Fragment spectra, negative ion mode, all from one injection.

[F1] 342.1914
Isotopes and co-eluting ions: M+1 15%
79.9573   4 / 80.9653   5 / 124.0070   4 / 130.0872   8 "C6H12NO2-" / 137.0970   32 "C9H13O-" / 139.8883   3 / 155.1075   48 "C9H15O2-" / 168.8917   4 / 181.0870   16 "C10H13O3-" / 183.8787   3 / 199.0972   100 "C10H15O4-" / 199.1214   3 / 213.1120   7 "C11H17O4-" / 217.0903   3 / 239.1292   2 / 298.2471   3 / 305.9514   3 / 305.9958   65 / 306.9990   6
Result: Lipid CAR 10:2;O2 (C17H29NO6, [M-H]-); chains and positions are not fixed. Confidence 0.90. RT 219 s. Collision energy 30.

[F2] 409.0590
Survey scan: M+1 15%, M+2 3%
80.9653   3 / 123.0451   6 "C7H7O2-" / 152.9953   3 / 205.0516   3 / 285.1118   3 / 319.1906   2 / 329.1021   100 "C18H17O6- (loss of SO3)" / 330.1053   2 / 409.0583   92 "C18H17O9S- precursor"
Result: Likely formula C18H18O9S ([M-H]-, ion C18H17O9S-). Confidence 0.99. RT 218 s. Collision energy 30.

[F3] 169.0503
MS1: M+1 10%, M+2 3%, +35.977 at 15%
59.0137   43 "C2H3O2-" / 64.9465   18 / 68.9594   17 / 81.0711   47 "C6H9- (loss of C2O4)" / 88.0949   20 / 105.1222   20 / 125.0606   100 "C7H9O2- (loss of CO2)" / 169.0497   41 "C8H9O4- precursor"
Result: Likely formula C8H10O4 ([M-H]-, ion C8H9O4-). Confidence 0.93. RT 219 s. Collision energy 30.
Possible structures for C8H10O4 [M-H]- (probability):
- cyclohex-4-ene-1,2-dicarboxylic acid, O=C(O)C1CC=CCC1C(=O)O: 0.19
- 3,4-Methyleneadipic acid, C=C(CC(=O)O)C(=C)CC(=O)O: 0.11
- something else: 0.70

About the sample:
Species: Mus musculus
Instrument: Thermo Orbitrap Exploris 120
Strain: C57BL/6J
Treatment: saline control (gavage)
Dose: 0 mg/kg
Time: 8 weeks
Material: ileal contents
Extract: 80% methanol-water
Study: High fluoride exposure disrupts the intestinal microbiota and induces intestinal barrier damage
